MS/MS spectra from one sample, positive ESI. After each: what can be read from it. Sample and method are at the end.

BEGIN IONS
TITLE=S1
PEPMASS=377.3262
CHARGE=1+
83.0806 3
85.1000 23 C6H13+
89.0584 100
90.0600 4
99.1163 7 C7H15+
107.0766 4
113.1313 5 C8H17+
117.0914 6
125.0569 3
127.1513 3
128.1481 3
133.0854 72
134.0891 5
136.1044 3
141.1643 5
151.0954 12 C6H15O4+
177.1088 12
178.1143 4
183.2118 11
195.1221 74 C8H19O5+
196.1262 6
377.3275 25 C21H45O5+ (precursor)
END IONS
Likely formula C21H44O5 ([M+H]+, ion C21H45O5+). Class: Organooxygen compounds. Confidence 0.97. Retention 5.8 min.
Structure candidates for C21H44O5 [M+H]+, most likely first: 2-[2-[2-(2-tridecoxyethoxy)ethoxy]ethoxy]ethanol, CCCCCCCCCCCCCOCCOCCOCCOCCO 43% | 2-[2-[2-[2-(11-methyldodecoxy)ethoxy]ethoxy]ethoxy]ethanol, CC(C)CCCCCCCCCCOCCOCCOCCOCCO 5% | other 52%

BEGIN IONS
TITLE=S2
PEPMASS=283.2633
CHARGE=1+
81.0689 37 C6H9+
83.0850 60 C6H11+
85.1003 35 C6H13+
95.0850 43 C7H11+
97.0641 26 C6H9O+
97.0998 55 C7H13+
107.0850 23 C8H11+
109.1000 22 C8H13+
111.0802 32 C7H11O+
111.1155 26 C8H15+
121.1004 38 C9H13+
125.0953 38 C8H13O+
135.1159 52 C10H15+
139.1109 48 C9H15O+
149.1321 47 C11H17+
153.1264 37 C10H17O+
163.1479 48
167.1426 36 C11H19O+
177.1636 37
181.1589 26
247.2417 100 C18H31+ loss of 2 H2O
265.2529 72
END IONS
Ion formula C18H35O2+; adduct and structure open. Confidence 1.00. Retention 5.5 min.

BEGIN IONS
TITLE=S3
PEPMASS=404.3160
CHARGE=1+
81.0693 3
91.0544 2
95.0805 1
115.0539 2
116.0567 1
117.0693 16 C9H9+
118.0752 2
120.0806 2
144.0776 2
145.0650 8 C10H9O+
155.0632 3
162.0910 100 C10H12NO+
163.0940 14
180.1017 10 C10H14NO2+
225.2210 3
404.3186 5
END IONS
Likely formula C25H41NO3 ([M+H]+, ion C25H42NO3+). Class: Fatty Acyls. Confidence 0.99. Retention 6.2 min.
Structure candidates for C25H41NO3 [M+H]+, most likely first: CCCCCCCCCCCCCCC(=O)NCC(CC(=O)O)c1ccccc1 (in silico) 12% | other 88%

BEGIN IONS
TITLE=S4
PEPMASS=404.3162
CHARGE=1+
81.0694 1
91.0532 1
115.0546 2
117.0690 12 C9H9+
144.0801 1
145.0646 10 C10H9O+
146.0665 1
155.0621 2
162.0912 100 C10H12NO+
163.0756 5
163.0932 8
180.1023 14
181.1046 3
225.2217 1
402.2705 2
404.3141 6 C25H42NO3+ (precursor)
END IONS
Likely formula C25H41NO3 ([M+H]+, ion C25H42NO3+). Class: Fatty Acyls. Confidence 0.99. Retention 6.2 min.
Structure candidates for C25H41NO3 [M+H]+, most likely first: CCCCCCCCCCCCCCC(=O)NCC(CC(=O)O)c1ccccc1 (in silico) 12% | other 88%

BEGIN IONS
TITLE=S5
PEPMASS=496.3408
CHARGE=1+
86.0587 3
86.0952 13 C5H12N+
104.1054 43 C5H14NO+
115.0531 4 C9H7+
117.0689 16 C9H9+
118.0746 4
124.9982 15 C2H6O4P+
133.0950 3
145.0675 5
155.0083 4
162.0905 3
163.0764 3
184.0737 100
185.0736 3
204.1029 13
222.1123 7 C12H16NO3+
339.2884 3
478.3260 7 C24H49NO6P+ loss of H2O
479.3324 3
493.3126 10
494.3097 4
496.3390 87 C24H51NO7P+ (precursor)
END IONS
lysophosphatidylcholine; LPC 16:0; C24H50NO7P; [M+H]+. Retention 5.1 min.

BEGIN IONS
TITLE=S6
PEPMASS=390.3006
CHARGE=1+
115.0533 2
117.0690 7 C9H9+
145.0636 6 C10H9O+
155.0616 2
162.0910 100 C10H12NO+
163.0941 10
180.1016 13 C10H14NO2+
181.1060 2
211.2050 1
390.3007 7 C24H40NO3+ (precursor)
END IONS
Likely formula C24H39NO3 ([M+H]+, ion C24H40NO3+). Class: Fatty Acyls. Confidence 1.00. Retention 5.8 min.
Structure candidates for C24H39NO3 [M+H]+, most likely first: CCCCCCCCCCCCCC(=O)NCC(CC(=O)O)c1ccccc1 (in silico) 14% | other 86%

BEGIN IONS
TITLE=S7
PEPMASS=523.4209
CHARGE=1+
83.0836 4
85.1005 17 C6H13+
89.0591 100
99.1157 7 C7H15+
113.1333 5
117.0893 6
127.1485 7
133.0852 74
134.0909 6
141.1638 6 C10H21+
177.1119 29
197.2261 8 C14H29+
221.1367 8
239.1515 5
241.2526 9
283.1737 8 C12H27O7+
285.2828 8
327.2023 15
329.3069 5
479.3927 7 C26H55O7+ loss of C2H4O
521.3408 5
523.4211 8 C28H59O8+ (precursor)
END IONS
Likely formula C28H58O8 ([M+H]+, ion C28H59O8+). Class: Organooxygen compounds. Confidence 0.95. Retention 6.5 min.
Structure candidates for C28H58O8 [M+H]+, most likely first: CCCCCCCCCCCCCCOCCOCCOCCOCCOCCOCCOCCO 45% | other 55%

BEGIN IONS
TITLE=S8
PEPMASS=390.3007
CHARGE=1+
81.0691 1
91.0515 1
95.0858 2
115.0535 4
117.0693 9 C9H9+
118.0726 1
120.0826 2
144.0795 2
145.0639 12 C10H9O+
149.0224 1
155.0601 3
162.0911 100 C10H12NO+
163.0946 10
180.1009 15 C10H14NO2+
181.1058 4
211.2076 2
390.3013 6 C24H40NO3+ (precursor)
END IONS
Likely formula C24H39NO3 ([M+H]+, ion C24H40NO3+). Class: Fatty Acyls. Confidence 1.00. Retention 5.9 min.
Structure candidates for C24H39NO3 [M+H]+, most likely first: CCCCCCCCCCCCCC(=O)NCC(CC(=O)O)c1ccccc1 (in silico) 14% | other 86%

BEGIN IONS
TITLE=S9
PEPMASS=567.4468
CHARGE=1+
85.1005 17 C6H13+
89.0591 100 C4H9O2+
97.1001 6 C7H13+
99.1173 6 C7H15+
107.0698 6 C4H11O3+
113.1316 7 C8H17+
117.0904 6 C6H13O2+
125.1319 4
127.1475 7 C9H19+
133.0854 81 C6H13O3+
141.1638 6 C10H21+
177.1114 38 C8H17O4+
197.2266 15
221.1386 9
241.2537 7
269.2483 9
283.1754 6
285.2786 11 C18H37O2+
329.3056 5
371.2275 13
523.4258 4
567.4484 9 C30H63O9+ (precursor)
END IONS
Likely formula C30H62O9 ([M+H]+, ion C30H63O9+). Class: Organooxygen compounds. Confidence 0.95. Retention 6.4 min.
Structure candidates for C30H62O9 [M+H]+, most likely first: CCCCCCCCCCCCCCOCCOCCOCCOCCOCCOCCOCCOCCO 49% | other 51%

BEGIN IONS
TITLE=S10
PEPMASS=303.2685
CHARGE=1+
79.0533 30 C6H7+
81.0325 100 C5H5O+
81.0689 42 C6H9+
83.0851 34 C6H11+
91.0538 18 C7H7+
93.0696 16 C7H9+
95.0502 13
95.0846 30 C7H11+
97.0997 21 C7H13+
105.0692 16 C8H9+
107.0843 20 C8H11+
109.0999 12 C8H13+
119.0853 26 C9H11+
121.0653 11
121.0994 23
123.0783 10
131.0848 13 C10H11+
133.1009 15 C10H13+
135.1174 22
145.0999 11 C11H13+
285.2562 11 C21H33+ loss of H2O
303.2694 45 C21H35O+ (precursor)
END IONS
Ion formula C21H35O+; adduct and structure open. Confidence 1.00. Retention 6.5 min.
Structure candidates for C21H34O [M+H]+, most likely first: 2-[(8Z,11Z)-heptadeca-8,11-dienyl]furan, CCCCCC=CCC=CCCCCCCCc1ccco1 11% | other 89%

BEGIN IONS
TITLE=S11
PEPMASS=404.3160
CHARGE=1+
83.0848 1
95.0851 1
115.0546 2
117.0696 11 C9H9+
118.0736 1
120.0803 1
145.0642 10 C10H9O+
155.0623 3
162.0908 100 C10H12NO+
163.0950 10
180.1018 12 C10H14NO2+
181.1042 1
225.2188 2
402.2723 2
404.3137 9 C25H42NO3+ (precursor)
END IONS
Likely formula C25H41NO3 ([M+H]+, ion C25H42NO3+). Class: Fatty Acyls. Confidence 0.99. Retention 6.2 min.
Structure candidates for C25H41NO3 [M+H]+, most likely first: CCCCCCCCCCCCCCC(=O)NCC(CC(=O)O)c1ccccc1 (in silico) 12% | other 88%

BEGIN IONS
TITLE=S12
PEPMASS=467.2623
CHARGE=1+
95.0846 2 C7H11+
98.9825 2
109.1010 1 C8H13+
123.1165 2 C9H15+
135.1185 1
155.0099 5
173.0188 1
205.1944 2 C15H25+
206.1998 1
229.0515 2
296.2993 1
313.2721 5 C19H37O3+
314.2756 1
327.2912 11
328.2880 2
347.2187 3
353.1593 2
405.2587 2 C22H38NaO5+ loss of CH2O3
407.2392 16 C21H36NaO6+ loss of C2H4O2
408.2410 3
465.2751 6
467.2607 100 C23H40NaO8+ (precursor)
END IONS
Likely formula C23H40O8 ([M+Na]+, ion C23H40NaO8+). Confidence 0.91. Retention 5.1 min.

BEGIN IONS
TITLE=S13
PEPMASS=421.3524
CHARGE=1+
83.0854 3
85.1002 14 C6H13+
89.0588 100
97.0987 3
99.1171 6 C7H15+
107.0708 5
111.1149 4
113.1319 9 C8H17+
125.1331 4
127.1492 4
133.0850 73
134.0901 3
151.0956 7 C6H15O4+
177.1109 16
183.2095 7 C13H27+
239.1491 33
240.1504 3
255.2327 17
256.2415 3
271.2628 5 C17H35O2+
333.2998 3
421.3541 14 C23H49O6+ (precursor)
END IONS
Likely formula C23H48O6 ([M+H]+, ion C23H49O6+). Class: Organooxygen compounds. Confidence 0.94. Retention 6.1 min.
Structure candidates for C23H48O6 [M+H]+, most likely first: 2-[2-[2-[2-(2-tridecoxyethoxy)ethoxy]ethoxy]ethoxy]ethanol, CCCCCCCCCCCCCOCCOCCOCCOCCOCCO 46% | CC(C)CC(C)CC(C)CC(C)COCCOCCOCCOCCOCCO 4% | CC(C)CC(C)CCCC(C)CCOCCOCCOCCOCCOCCO 3% | other 47%

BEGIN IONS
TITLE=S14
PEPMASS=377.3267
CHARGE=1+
85.0996 18
86.1049 5
89.0593 94
90.0615 9
97.1017 5
99.1159 26 C7H15+
107.0716 13
111.1179 5
113.1316 10 C8H17+
127.1474 11 C9H19+
133.0856 71
137.8220 4
141.1612 4
151.0946 12
177.1092 5
183.2131 4
195.1220 100 C8H19O5+
196.1273 6
252.1387 4
333.3030 4
360.2895 4
377.3251 30 C21H45O5+ (precursor)
END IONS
Likely formula C21H44O5 ([M+H]+, ion C21H45O5+). Class: Organooxygen compounds. Confidence 0.97. Retention 5.8 min.
Structure candidates for C21H44O5 [M+H]+, most likely first: 2-[2-[2-(2-tridecoxyethoxy)ethoxy]ethoxy]ethanol, CCCCCCCCCCCCCOCCOCCOCCOCCO 43% | 2-[2-[2-[2-(11-methyldodecoxy)ethoxy]ethoxy]ethoxy]ethanol, CC(C)CCCCCCCCCCOCCOCCOCCOCCO 5% | other 52%

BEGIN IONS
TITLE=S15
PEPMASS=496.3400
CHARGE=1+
86.0962 12 C5H12N+
95.0842 1
98.9835 2
104.1063 38 C5H14NO+
105.1114 3
115.0538 3
117.0691 12 C9H9+
124.9991 18 C2H6O4P+
144.0788 1
145.0630 3
162.0906 2
163.0161 1
163.0746 2
184.0731 86 C5H15NO4P+
185.0761 6
204.1019 6
205.1018 2
222.1114 3
478.3287 6 C24H49NO6P+ loss of H2O
479.3323 2
493.3161 5
496.3405 100 C24H51NO7P+ (precursor)
END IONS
LPC 16:0, C24H50NO7P, [M+H]+; lysophosphatidylcholine by its class-specific fragments. Retention 5.0 min.

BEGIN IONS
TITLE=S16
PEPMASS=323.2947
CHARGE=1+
79.0531 21 C6H7+
81.0691 100 C6H9+
83.0845 33 C6H11+
91.0537 35 C7H7+
93.0690 38 C7H9+
95.0846 83 C7H11+
97.1009 23 C7H13+
101.0599 21 C5H9O2+
107.0834 41
109.1007 33 C8H13+
119.0898 19
121.1010 64 C9H13+
135.1162 47 C10H15+
147.1131 22
149.1332 34
151.1478 19 C11H19+
175.1477 19 C13H19+
205.1956 22
287.2729 20 C21H35+ loss of 2 H2O
288.2773 22
305.2861 21
323.2939 91 C21H39O2+ (precursor)
END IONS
Ion formula C21H39O2+; adduct and structure open. Confidence 1.00. Retention 5.7 min.

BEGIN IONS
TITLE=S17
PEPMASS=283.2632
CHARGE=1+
81.0685 29 C6H9+
83.0845 49 C6H11+
85.1002 51 C6H13+
95.0846 35 C7H11+
97.1003 45 C7H13+
107.0842 22 C8H11+
109.1001 26 C8H13+
111.0799 25 C7H11O+
111.1158 30 C8H15+
121.1014 27 C9H13+
125.0955 34 C8H13O+
135.1164 42 C10H15+
139.1116 39 C9H15O+
149.1324 34 C11H17+
153.1269 36 C10H17O+
163.1474 40
167.1432 37
177.1631 25
181.1581 29 C12H21O+
195.1749 24
247.2417 100 C18H31+ loss of 2 H2O
265.2526 70
END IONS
Ion formula C18H35O2+; adduct and structure open. Confidence 1.00. Retention 5.5 min.

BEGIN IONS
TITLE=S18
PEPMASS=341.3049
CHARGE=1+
79.0543 26 C6H7+
81.0695 91 C6H9+
83.0851 46 C6H11+
87.0431 26 C4H7O2+
93.0696 27 C7H9+
95.0845 100 C7H11+
97.1003 34 C7H13+
107.0855 27 C8H11+
109.1000 59 C8H13+
119.0844 22 C9H11+
121.1002 67 C9H13+
123.1163 34 C9H15+
133.0994 25
135.1161 58 C10H15+
137.1325 25 C10H17+
147.1162 19 C11H15+
149.1307 25 C11H17+
175.1466 25 C13H19+
205.1939 17
287.2738 75
305.2837 40
323.2940 92 C21H39O2+ loss of H2O
END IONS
Likely formula C21H40O3 ([M+H]+, ion C21H41O3+). Confidence 0.98. Retention 5.7 min.
Structure candidates for C21H40O3 [M+H]+, most likely first: henicosa-12,15-diene-1,2,4-triol, CCCCCC=CCC=CCCCCCCCC(O)CC(O)CO 27% | henicosa-12,15-diene-1,2,3-triol, CCCCCC=CCC=CCCCCCCCCC(O)C(O)CO 5% | other 68%

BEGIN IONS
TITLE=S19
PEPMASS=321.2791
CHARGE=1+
79.0540 5 C6H7+
81.0322 3 C5H5O+
81.0691 14 C6H9+
83.0844 4 C6H11+
87.0433 11 C4H7O2+
91.0538 4 C7H7+
93.0687 6 C7H9+
95.0848 15 C7H11+
105.0695 3 C8H9+
107.0846 5 C8H11+
109.1001 8 C8H13+
113.0585 10 C6H9O2+
119.0849 3 C9H11+
121.1007 6 C9H13+
123.1162 4 C9H15+
133.1015 4
135.1172 5
137.1331 3
149.1326 3 C11H17+
163.1482 3 C12H19+
303.2685 4
321.2788 100 C21H37O2+ (precursor)
END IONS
Ion formula C21H37O2+; adduct and structure open. Confidence 1.00. Retention 5.9 min.

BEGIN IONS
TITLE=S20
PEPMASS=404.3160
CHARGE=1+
81.0714 1
91.0519 2
95.0827 2
109.0973 2
111.1161 2
115.0528 2
117.0699 13 C9H9+
119.0846 1
120.0815 2
144.0815 1
145.0640 12 C10H9O+
155.0629 1
162.0909 100 C10H12NO+
163.0748 4
163.0944 9
180.1022 13
196.1043 1
207.2189 2
255.2351 5
392.7712 1
402.2692 1
404.3145 5 C25H42NO3+ (precursor)
END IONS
Likely formula C25H41NO3 ([M+H]+, ion C25H42NO3+). Class: Fatty Acyls. Confidence 0.98. Retention 6.1 min.
Structure candidates for C25H41NO3 [M+H]+, most likely first: CCCCCCCCCCCCCCC(=O)NCC(CC(=O)O)c1ccccc1 (in silico) 12% | other 88%

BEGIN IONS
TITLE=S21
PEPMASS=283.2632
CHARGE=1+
81.0689 37 C6H9+
83.0845 56 C6H11+
85.1004 46 C6H13+
95.0848 38 C7H11+
97.0642 29 C6H9O+
97.1005 55 C7H13+
109.1002 31 C8H13+
111.0796 29 C7H11O+
111.1162 23 C8H15+
121.1003 34 C9H13+
125.0953 38 C8H13O+
135.1170 46 C10H15+
139.1113 42 C9H15O+
149.1319 53 C11H17+
153.1270 42 C10H17O+
163.1474 41
167.1428 32 C11H19O+
177.1634 23
181.1582 26 C12H21O+
195.1746 23
247.2417 100 C18H31+ loss of 2 H2O
265.2531 64
END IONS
Ion formula C18H35O2+; adduct and structure open. Confidence 1.00. Retention 5.5 min.

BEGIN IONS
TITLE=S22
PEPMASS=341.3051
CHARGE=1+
79.0530 23 C6H7+
81.0691 80 C6H9+
83.0848 30 C6H11+
87.0436 36 C4H7O2+
91.0531 18 C7H7+
93.0695 34 C7H9+
95.0844 100 C7H11+
97.1006 30 C7H13+
107.0859 26 C8H11+
109.1004 56 C8H13+
121.1003 64 C9H13+
123.1159 31 C9H15+
133.1009 29 C10H13+
135.1163 43 C10H15+
137.1326 19 C10H17+
149.1311 27 C11H17+
161.1319 29 C12H17+
191.1804 16
287.2735 37
305.2845 28
323.2951 68
324.2956 20
END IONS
Likely formula C21H40O3 ([M+H]+, ion C21H41O3+). Confidence 0.98. Retention 5.7 min.
Structure candidates for C21H40O3 [M+H]+, most likely first: henicosa-12,15-diene-1,2,4-triol, CCCCCC=CCC=CCCCCCCCC(O)CC(O)CO 27% | henicosa-12,15-diene-1,2,3-triol, CCCCCC=CCC=CCCCCCCCCC(O)C(O)CO 5% | other 68%

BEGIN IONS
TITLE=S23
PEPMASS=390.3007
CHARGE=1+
81.0699 1
91.0543 1
95.0843 1
115.0536 2
117.0695 12 C9H9+
145.0648 10 C10H9O+
155.0610 3
162.0908 100 C10H12NO+
163.0938 10
180.1015 14 C10H14NO2+
181.1046 1
211.2065 1
390.2993 5 C24H40NO3+ (precursor)
END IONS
Likely formula C24H39NO3 ([M+H]+, ion C24H40NO3+). Class: Fatty Acyls. Confidence 1.00. Retention 5.8 min.
Structure candidates for C24H39NO3 [M+H]+, most likely first: CCCCCCCCCCCCCC(=O)NCC(CC(=O)O)c1ccccc1 (in silico) 14% | other 86%

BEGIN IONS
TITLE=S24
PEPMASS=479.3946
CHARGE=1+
85.1007 16 C6H13+
87.0421 3
89.0588 100
97.1007 4
99.1157 6 C7H15+
107.0701 4 C4H11O3+
111.1170 3
113.1307 5
127.1481 3
133.0850 67
141.1663 4
177.1119 22
195.1216 5 C8H19O5+
197.2268 7
221.1394 3
239.1496 7
241.2525 3
269.2505 3
283.1745 18 C12H27O7+
285.2796 7
435.3703 4
479.3915 10 C26H55O7+ (precursor)
END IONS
Likely formula C26H54O7 ([M+H]+, ion C26H55O7+). Class: Organooxygen compounds. Confidence 0.99. Retention 6.5 min.
Structure candidates for C26H54O7 [M+H]+, most likely first: 3,6,9,12,15,18-Hexaoxadotriacontan-1-ol, CCCCCCCCCCCCCCOCCOCCOCCOCCOCCOCCO 47% | other 53%

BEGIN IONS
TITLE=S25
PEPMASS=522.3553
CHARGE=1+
83.0844 2
86.0951 10 C5H12N+
87.0453 2
89.0591 8
104.1064 37 C5H14NO+
121.0627 2
124.0815 7
124.9989 15 C2H6O4P+
133.0853 4
166.0605 2
177.1114 4
184.0736 76
185.0785 3
188.1052 2
221.1456 3
341.3044 3 C21H41O3+
451.1632 2
463.2711 2
475.1884 2
504.3449 10
505.3519 2
522.3562 100 C26H53NO7P+ (precursor)
END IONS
Level 3: LPC 18:1 | C26H52NO7P | [M+H]+. Retention 5.2 min.

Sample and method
Species: Homo sapiens
Acquired on: maXis
Study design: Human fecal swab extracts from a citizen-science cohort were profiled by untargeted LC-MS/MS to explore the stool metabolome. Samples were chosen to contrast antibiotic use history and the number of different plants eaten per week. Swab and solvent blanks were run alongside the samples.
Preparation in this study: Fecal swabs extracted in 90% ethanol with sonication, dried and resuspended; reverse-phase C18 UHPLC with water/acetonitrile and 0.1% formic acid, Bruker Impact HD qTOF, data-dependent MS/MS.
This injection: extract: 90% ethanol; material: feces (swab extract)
Study: AMG 500 09202016
MassIVE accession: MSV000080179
